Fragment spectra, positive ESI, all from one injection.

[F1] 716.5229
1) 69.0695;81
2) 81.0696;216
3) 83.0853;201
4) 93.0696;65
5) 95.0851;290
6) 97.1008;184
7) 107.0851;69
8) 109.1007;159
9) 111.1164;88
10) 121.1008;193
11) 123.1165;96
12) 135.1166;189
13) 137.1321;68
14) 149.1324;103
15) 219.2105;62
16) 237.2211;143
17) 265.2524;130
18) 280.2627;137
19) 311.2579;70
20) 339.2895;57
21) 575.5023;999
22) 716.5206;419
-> Level 3: PE 34:2 | C39H74NO8P | [M+H]+. Only the total of carbons and double bonds is known. RT 17.9 min.
Fragment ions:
- 69.0695: C5H9+
- 81.0696: C6H9+
- 83.0853: C6H11+
- 93.0696: C7H9+
- 95.0851: C7H11+
- 97.1008: C7H13+
- 107.0851: C8H11+
- 109.1007: C8H13+
- 111.1164: C8H15+
- 121.1008: C9H13+
- 123.1165: C9H15+
- 135.1166: C10H15+
- 137.1321: C10H17+
- 149.1324: C11H17+
- 219.2105: C16H27+
- 237.2211: C16H29O+
- 265.2524: C18H33O+
- 280.2627: C18H34NO+
- 311.2579: C19H35O3+
- 339.2895: C21H39O3+
- 575.5023: C37H67O4+
- 716.5206: C39H75NO8P+ precursor

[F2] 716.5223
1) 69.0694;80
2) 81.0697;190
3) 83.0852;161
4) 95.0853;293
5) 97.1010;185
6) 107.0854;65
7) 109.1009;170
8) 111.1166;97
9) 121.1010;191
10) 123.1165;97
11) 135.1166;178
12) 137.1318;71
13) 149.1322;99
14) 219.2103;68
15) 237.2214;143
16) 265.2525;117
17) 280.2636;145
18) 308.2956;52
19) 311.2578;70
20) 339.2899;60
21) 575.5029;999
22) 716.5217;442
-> PE 34:2, C39H74NO8P, [M+H]+; phosphatidylethanolamine by its class-specific fragments. RT 17.8 min.
Fragment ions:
- 69.0694: C5H9+
- 81.0697: C6H9+
- 83.0852: C6H11+
- 95.0853: C7H11+
- 97.1010: C7H13+
- 107.0854: C8H11+
- 109.1009: C8H13+
- 111.1166: C8H15+
- 121.1010: C9H13+
- 123.1165: C9H15+
- 135.1166: C10H15+
- 137.1318: C10H17+
- 149.1322: C11H17+
- 219.2103: C16H27+
- 237.2214: C16H29O+
- 265.2525: C18H33O+
- 280.2636: C18H34NO+
- 311.2578: C19H35O3+
- 339.2899: C21H39O3+
- 575.5029: C37H67O4+
- 716.5217: C39H75NO8P+ precursor

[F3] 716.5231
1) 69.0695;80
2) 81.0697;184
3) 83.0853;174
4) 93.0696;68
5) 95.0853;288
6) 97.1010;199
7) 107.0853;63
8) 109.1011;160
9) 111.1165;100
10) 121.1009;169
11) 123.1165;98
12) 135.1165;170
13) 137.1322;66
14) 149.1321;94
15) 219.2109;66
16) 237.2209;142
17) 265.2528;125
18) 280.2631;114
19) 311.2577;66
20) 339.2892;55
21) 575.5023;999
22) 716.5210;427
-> Fragments are those of a phosphatidylethanolamine. Mass fits PE 34:2, C39H74NO8P, as [M+H]+. RT 17.9 min.
Fragment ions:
- 69.0695: C5H9+
- 81.0697: C6H9+
- 83.0853: C6H11+
- 93.0696: C7H9+
- 95.0853: C7H11+
- 97.1010: C7H13+
- 107.0853: C8H11+
- 109.1011: C8H13+
- 111.1165: C8H15+
- 121.1009: C9H13+
- 123.1165: C9H15+
- 135.1165: C10H15+
- 137.1322: C10H17+
- 149.1321: C11H17+
- 219.2109: C16H27+
- 237.2209: C16H29O+
- 265.2528: C18H33O+
- 280.2631: C18H34NO+
- 311.2577: C19H35O3+
- 339.2892: C21H39O3+
- 575.5023: C37H67O4+
- 716.5210: C39H75NO8P+ precursor

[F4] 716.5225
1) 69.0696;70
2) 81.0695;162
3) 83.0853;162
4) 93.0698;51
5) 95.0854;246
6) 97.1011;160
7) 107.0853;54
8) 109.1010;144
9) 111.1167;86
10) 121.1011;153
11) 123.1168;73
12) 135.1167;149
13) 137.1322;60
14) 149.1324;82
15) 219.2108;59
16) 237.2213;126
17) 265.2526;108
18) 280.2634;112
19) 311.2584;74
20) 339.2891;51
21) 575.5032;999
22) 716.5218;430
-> phosphatidylethanolamine; PE 34:2; C39H74NO8P; [M+H]+. RT 18.1 min.
Fragment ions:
- 69.0696: C5H9+
- 81.0695: C6H9+
- 83.0853: C6H11+
- 93.0698: C7H9+
- 95.0854: C7H11+
- 97.1011: C7H13+
- 107.0853: C8H11+
- 109.1010: C8H13+
- 111.1167: C8H15+
- 121.1011: C9H13+
- 123.1168: C9H15+
- 135.1167: C10H15+
- 137.1322: C10H17+
- 149.1324: C11H17+
- 219.2108: C16H27+
- 237.2213: C16H29O+
- 265.2526: C18H33O+
- 280.2634: C18H34NO+
- 311.2584: C19H35O3+
- 339.2891: C21H39O3+
- 575.5032: C37H67O4+
- 716.5218: C39H75NO8P+ precursor

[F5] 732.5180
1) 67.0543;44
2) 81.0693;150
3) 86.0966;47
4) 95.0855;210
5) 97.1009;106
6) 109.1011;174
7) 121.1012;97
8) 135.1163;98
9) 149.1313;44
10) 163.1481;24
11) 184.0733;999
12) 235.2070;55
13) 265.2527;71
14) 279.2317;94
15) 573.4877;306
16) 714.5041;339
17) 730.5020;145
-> C39H75NO9P+ fits the precursor and fragments; [M+H]+ of C39H74NO9P. Structure not assigned. RT 18.3 min.
Fragment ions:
- 67.0543: C5H7+
- 81.0693: C6H9+
- 86.0966: C5H12N+
- 95.0855: C7H11+
- 97.1009: C7H13+
- 109.1011: C8H13+
- 121.1012: C9H13+
- 135.1163: C10H15+
- 149.1313: C11H17+
- 184.0733: C5H15NO4P+
- 265.2527: C18H33O+
- 279.2317: C18H31O2+
- 573.4877: C37H65O4+
- 714.5041: C39H73NO8P+

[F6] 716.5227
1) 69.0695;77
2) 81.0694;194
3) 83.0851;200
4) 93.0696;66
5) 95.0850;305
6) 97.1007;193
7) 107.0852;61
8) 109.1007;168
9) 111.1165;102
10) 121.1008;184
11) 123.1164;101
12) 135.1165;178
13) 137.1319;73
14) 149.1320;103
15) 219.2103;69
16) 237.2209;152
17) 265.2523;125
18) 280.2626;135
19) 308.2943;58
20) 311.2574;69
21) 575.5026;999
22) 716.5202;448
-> [M+H]+ of PE 34:2, C39H74NO8P (rule-based lipid annotation). RT 17.6 min.
Fragment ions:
- 69.0695: C5H9+
- 81.0694: C6H9+
- 83.0851: C6H11+
- 93.0696: C7H9+
- 95.0850: C7H11+
- 97.1007: C7H13+
- 107.0852: C8H11+
- 109.1007: C8H13+
- 111.1165: C8H15+
- 121.1008: C9H13+
- 123.1164: C9H15+
- 135.1165: C10H15+
- 137.1319: C10H17+
- 149.1320: C11H17+
- 219.2103: C16H27+
- 237.2209: C16H29O+
- 265.2523: C18H33O+
- 280.2626: C18H34NO+
- 308.2943: C20H38NO+
- 311.2574: C19H35O3+
- 575.5026: C37H67O4+
- 716.5202: C39H75NO8P+ precursor

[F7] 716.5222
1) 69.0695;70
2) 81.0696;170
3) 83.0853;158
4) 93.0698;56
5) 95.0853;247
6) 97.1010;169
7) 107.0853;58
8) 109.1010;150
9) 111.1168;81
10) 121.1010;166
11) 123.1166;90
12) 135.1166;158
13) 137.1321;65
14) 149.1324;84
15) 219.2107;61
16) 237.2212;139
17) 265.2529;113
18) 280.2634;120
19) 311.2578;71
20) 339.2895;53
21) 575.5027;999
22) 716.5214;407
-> [M+H]+ of PE 34:2, C39H74NO8P (rule-based lipid annotation). Sum composition; the individual chains are not resolved. RT 18.1 min.
Fragment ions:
- 69.0695: C5H9+
- 81.0696: C6H9+
- 83.0853: C6H11+
- 93.0698: C7H9+
- 95.0853: C7H11+
- 97.1010: C7H13+
- 107.0853: C8H11+
- 109.1010: C8H13+
- 111.1168: C8H15+
- 121.1010: C9H13+
- 123.1166: C9H15+
- 135.1166: C10H15+
- 137.1321: C10H17+
- 149.1324: C11H17+
- 219.2107: C16H27+
- 237.2212: C16H29O+
- 265.2529: C18H33O+
- 280.2634: C18H34NO+
- 311.2578: C19H35O3+
- 339.2895: C21H39O3+
- 575.5027: C37H67O4+
- 716.5214: C39H75NO8P+ precursor

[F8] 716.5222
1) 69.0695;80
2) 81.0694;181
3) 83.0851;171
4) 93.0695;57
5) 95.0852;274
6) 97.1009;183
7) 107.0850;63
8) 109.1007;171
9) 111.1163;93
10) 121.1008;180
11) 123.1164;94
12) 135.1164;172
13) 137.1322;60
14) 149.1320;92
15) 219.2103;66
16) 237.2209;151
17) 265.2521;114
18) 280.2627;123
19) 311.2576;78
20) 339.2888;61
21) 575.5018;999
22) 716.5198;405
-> Lipid: PE 34:2 (C39H74NO8P, [M+H]+). RT 18.1 min.
Fragment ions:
- 69.0695: C5H9+
- 81.0694: C6H9+
- 83.0851: C6H11+
- 93.0695: C7H9+
- 95.0852: C7H11+
- 97.1009: C7H13+
- 107.0850: C8H11+
- 109.1007: C8H13+
- 111.1163: C8H15+
- 121.1008: C9H13+
- 123.1164: C9H15+
- 135.1164: C10H15+
- 137.1322: C10H17+
- 149.1320: C11H17+
- 219.2103: C16H27+
- 237.2209: C16H29O+
- 265.2521: C18H33O+
- 280.2627: C18H34NO+
- 311.2576: C19H35O3+
- 339.2888: C21H39O3+
- 575.5018: C37H67O4+
- 716.5198: C39H75NO8P+ precursor

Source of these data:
Sample origin: Halomonas
Instrument: impact II
Study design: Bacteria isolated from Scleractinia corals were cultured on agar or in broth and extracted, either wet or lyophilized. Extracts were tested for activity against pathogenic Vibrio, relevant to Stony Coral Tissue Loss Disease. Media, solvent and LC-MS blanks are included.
Strain: McH1-25
Extract: Lyophilized
Medium: broth
Title: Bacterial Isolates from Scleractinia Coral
